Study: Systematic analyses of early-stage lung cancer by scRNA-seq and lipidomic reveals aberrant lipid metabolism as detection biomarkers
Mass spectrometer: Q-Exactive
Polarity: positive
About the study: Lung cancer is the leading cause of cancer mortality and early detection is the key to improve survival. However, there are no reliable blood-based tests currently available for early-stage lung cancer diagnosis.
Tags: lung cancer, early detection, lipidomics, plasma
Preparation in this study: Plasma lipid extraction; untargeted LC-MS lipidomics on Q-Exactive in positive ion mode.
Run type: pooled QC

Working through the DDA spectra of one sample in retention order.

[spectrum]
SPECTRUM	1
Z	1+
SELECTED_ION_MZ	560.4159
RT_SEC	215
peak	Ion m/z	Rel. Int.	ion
1	59.061	351
2	71.086	357	C5H11+
3	85.102	303	C6H13+
4	89.061	999
5	121.065	462	C8H9O+
6	133.086	629
7	261.222	309	C18H29O+
8	403.234	257	C20H35O8+
9	543.391	844	C30H55O8+ (loss of NH3)
10	560.418	526	C30H58NO8+ (precursor)
Call: Ion C30H58NO8+, likely [M+NH4]+ of C30H54O8; structure open.

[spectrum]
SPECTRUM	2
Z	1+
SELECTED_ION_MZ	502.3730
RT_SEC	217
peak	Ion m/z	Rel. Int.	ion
1	71.086	414	C5H11+
2	85.102	242	C6H13+
3	86.097	261
4	89.061	999
5	121.065	531	C8H9O+
6	133.086	580
7	165.092	306	C10H13O2+
8	291.233	261
9	359.207	455	C18H31O7+
10	485.349	985	C27H49O7+ (loss of NH3)
Call: The ion is C27H52NO7+. Class: Benzene and substituted derivatives.

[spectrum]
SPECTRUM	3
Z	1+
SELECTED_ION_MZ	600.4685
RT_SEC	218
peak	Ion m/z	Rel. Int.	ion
1	59.061	493
2	73.029	90	C3H5O2+
3	88.113	307
4	89.061	999	C4H9O2+
5	91.929	134
6	104.108	189
7	133.086	479	C6H13O3+
8	177.113	160	C8H17O4+
9	415.255	485	C18H39O10+
10	600.471	265	C30H66NO10+ (precursor)
Call: The ion is C30H66NO10+. Class: Organooxygen compounds.

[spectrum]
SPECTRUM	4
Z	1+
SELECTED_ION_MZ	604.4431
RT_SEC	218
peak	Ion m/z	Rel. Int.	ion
1	59.061	296
2	85.102	302	C6H13+
3	89.061	999
4	104.108	268
5	121.065	255	C8H9O+
6	133.086	488
7	184.074	391
8	305.248	275	C20H33O2+
9	587.417	584	C32H59O9+ (loss of NH3)
10	604.443	556	C32H62NO9+ (precursor)
Call: Formula only (level 4): ion C32H62NO9+; adduct uncertain.

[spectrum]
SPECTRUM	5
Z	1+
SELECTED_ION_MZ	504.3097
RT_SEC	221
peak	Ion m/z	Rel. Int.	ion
1	59.061	999
2	62.061	113	C2H8NO+
3	67.055	139	C5H7+
4	81.071	202	C6H9+
5	86.097	136
6	95.086	123	C7H11+
7	102.128	115	C6H16N+
8	363.290	507	C23H39O3+
9	364.292	121
10	504.317	130	C25H47NO7P+ (precursor)
Call: Lipid: LPE 20:3 (C25H46NO7P, [M+H]+).

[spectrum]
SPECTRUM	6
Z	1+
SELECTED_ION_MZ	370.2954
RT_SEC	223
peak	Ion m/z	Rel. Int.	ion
1	57.071	119	C4H9+
2	71.086	424	C5H11+
3	85.102	237	C6H13+
4	89.060	261
5	93.071	88	C7H9+
6	121.065	585	C8H9O+
7	133.086	104
8	165.091	310	C10H13O2+
9	227.128	999	C12H19O4+
10	228.132	96
Call: Ion C21H40NO4+, likely [M+NH4]+ of C21H36O4; structure open. Class: Phenol ethers.
Possible structures for C21H36O4 [M+NH4]+ (probability): CCCCCCC(C)(C)c1ccc(OCCOCCOCCO)cc1 (0.29); not listed (0.71)

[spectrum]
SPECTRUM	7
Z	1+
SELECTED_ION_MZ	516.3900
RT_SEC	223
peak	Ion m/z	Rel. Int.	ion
1	71.086	426	C5H11+
2	85.102	338	C6H13+
3	89.060	999
4	102.128	282
5	121.065	626	C8H9O+
6	133.086	524
7	165.091	320	C10H13O2+
8	359.207	570	C18H31O7+
9	499.364	924	C28H51O7+ (loss of NH3)
10	516.391	284	C28H54NO7+ (precursor)
Call: The ion is C28H54NO7+. Class: Benzene and substituted derivatives.

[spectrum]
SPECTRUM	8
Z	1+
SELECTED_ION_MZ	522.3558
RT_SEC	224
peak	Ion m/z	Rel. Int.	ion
1	59.061	21
2	60.082	32
3	86.097	168	C5H12N+
4	104.108	30
5	125.000	91	C2H6O4P+
6	184.074	999
7	185.077	41
8	522.357	106	C26H53NO7P+ (precursor)
Call: Level 3: LPC 18:1 | C26H52NO7P | [M+H]+. The chain is known only by its carbons and double bonds.

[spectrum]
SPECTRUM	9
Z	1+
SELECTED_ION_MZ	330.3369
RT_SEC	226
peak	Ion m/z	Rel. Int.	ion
1	57.071	30	C4H9+
2	59.061	11
3	70.066	56
4	71.086	26	C5H11+
5	85.102	15	C6H13+
6	88.076	117
7	102.092	33
8	106.087	68
9	312.327	59	C20H42NO+ (loss of H2O)
10	330.337	999	C20H44NO2+ (precursor)
Call: The ion is C20H44NO2+.

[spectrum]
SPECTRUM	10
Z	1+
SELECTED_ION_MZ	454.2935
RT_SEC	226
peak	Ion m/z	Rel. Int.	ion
1	57.071	135	C4H9+
2	59.061	575
3	71.086	136	C5H11+
4	85.102	97	C6H13+
5	88.113	85	C5H14N+
6	95.086	89	C7H11+
7	102.128	123	C6H16N+
8	313.274	999	C19H37O3+
9	314.278	135
10	413.267	102	C19H42O7P+ (loss of C2H3N)
Call: Fragments are those of a lysophosphatidylethanolamine. Mass fits LPE 16:0, C21H44NO7P, as [M+H]+.

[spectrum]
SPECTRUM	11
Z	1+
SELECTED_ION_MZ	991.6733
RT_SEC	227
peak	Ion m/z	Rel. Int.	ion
1	86.097	205	C5H12N+
2	104.108	697	C5H14NO+
3	125.000	102
4	184.074	999
5	185.077	28
6	478.331	67
7	496.341	365
8	497.344	61
9	599.441	25
10	991.674	291	C48H101N2O14P2+ (precursor)
Call: The ion is C48H101N2O14P2+. Class: Glycerophospholipids.

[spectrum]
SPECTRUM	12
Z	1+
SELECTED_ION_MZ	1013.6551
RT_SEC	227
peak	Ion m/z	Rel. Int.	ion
1	86.097	180	C5H12N+
2	104.108	999	C5H14NO+
3	105.111	25
4	146.982	215
5	313.274	111
6	459.249	634
7	460.253	94
8	518.323	520
9	519.326	93
10	1013.656	348	C48H100N2NaO14P2+ (precursor)
Call: The ion is C48H100N2NaO14P2+. Class: Glycerophospholipids.

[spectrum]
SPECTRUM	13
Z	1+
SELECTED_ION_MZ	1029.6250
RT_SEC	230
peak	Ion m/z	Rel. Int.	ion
1	86.097	174	C5H12N+
2	91.933	85
3	104.108	999	C5H14NO+
4	184.074	130
5	475.224	157
6	496.339	39
7	518.322	40
8	534.297	692
9	535.298	91
10	1029.631	124	C48H100KN2O14P2+ (precursor)
Call: The ion is C48H100KN2O14P2+. Another ion of the same compound would help confirm this.

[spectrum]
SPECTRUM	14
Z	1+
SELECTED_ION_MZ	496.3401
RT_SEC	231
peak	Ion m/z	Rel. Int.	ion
1	60.082	106	C3H10N+
2	86.097	320	C5H12N+
3	87.100	88
4	104.108	889	C5H14NO+
5	105.111	251
6	125.000	153	C2H6O4P+
7	184.074	999
8	185.077	311
9	186.078	100
10	479.333	72
Call: lysophosphatidylcholine; LPC 16:0; C24H50NO7P; [M+H]+.

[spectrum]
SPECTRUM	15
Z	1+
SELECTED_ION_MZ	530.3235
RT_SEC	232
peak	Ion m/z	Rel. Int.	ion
1	67.055	138	C5H7+
2	79.055	84	C6H7+
3	81.071	134	C6H9+
4	91.055	114	C7H7+
5	93.071	113	C7H9+
6	95.086	92	C7H11+
7	119.086	999	C9H11+
8	133.065	124	C9H9O+
9	389.306	764	C25H41O3+
10	390.309	143
Call: Level 3: LPE 22:4 | C27H48NO7P | [M+H]+. Double-bond position and branching are not determined.

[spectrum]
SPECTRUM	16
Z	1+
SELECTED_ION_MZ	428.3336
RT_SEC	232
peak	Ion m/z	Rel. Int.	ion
1	57.071	124	C4H9+
2	71.086	311	C5H11+
3	85.102	277	C6H13+
4	89.060	391
5	121.065	533	C8H9O+
6	133.086	184
7	165.091	263	C10H13O2+
8	271.154	999	C14H23O5+
9	272.158	125
10	411.311	287	C24H43O5+ (loss of NH3)
Call: Ion C24H46NO5+, likely [M+NH4]+ of C24H42O5; structure open.

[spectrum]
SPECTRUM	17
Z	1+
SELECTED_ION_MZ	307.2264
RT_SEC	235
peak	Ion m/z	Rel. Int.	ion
1	69.071	70	C5H9+
2	81.071	109	C6H9+
3	91.931	101
4	95.086	81	C7H11+
5	109.066	581	C7H9O+
6	149.024	219
7	165.128	223	C11H17O+
8	251.164	171	C15H23O3+ (loss of C4H8)
9	289.218	109	C19H29O2+ (loss of H2O)
10	307.228	999	C19H31O3+ (precursor)
Call: The ion is C19H31O3+.

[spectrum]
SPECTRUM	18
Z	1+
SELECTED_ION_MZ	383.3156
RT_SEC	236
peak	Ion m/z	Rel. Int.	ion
1	57.071	393	C4H9+
2	59.061	303
3	71.086	533	C5H11+
4	81.071	535	C6H9+
5	85.102	322	C6H13+
6	91.931	296
7	95.086	361	C7H11+
8	103.076	999	C5H11O2+
9	121.065	440	C8H9O+
10	227.128	804	C12H19O4+
Call: The ion is C23H43O4+. Another ion of the same compound would help confirm this.

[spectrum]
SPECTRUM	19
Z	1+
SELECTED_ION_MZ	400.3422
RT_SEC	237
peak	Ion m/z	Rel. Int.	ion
1	60.082	89	C3H10N+
2	85.029	999	C4H5O2+
3	86.033	29
4	144.102	28
5	341.269	40	C20H37O4+ (loss of C3H9N)
6	400.342	515	C23H46NO4+ (precursor)
Call: The ion is C23H46NO4+. Class: Fatty Acyls.

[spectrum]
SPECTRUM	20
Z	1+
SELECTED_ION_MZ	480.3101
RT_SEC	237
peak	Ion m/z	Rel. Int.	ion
1	67.055	69	C5H7+
2	69.071	132	C5H9+
3	81.071	93	C6H9+
4	83.086	127	C6H11+
5	95.086	107	C7H11+
6	97.102	83	C7H13+
7	109.102	50	C8H13+
8	121.102	64	C9H13+
9	339.290	999	C21H39O3+
10	340.294	174
Call: Fragments are those of a lysophosphatidylethanolamine. Mass fits LPE 18:1, C23H46NO7P, as [M+H]+. The chain is known only by its carbons and double bonds.
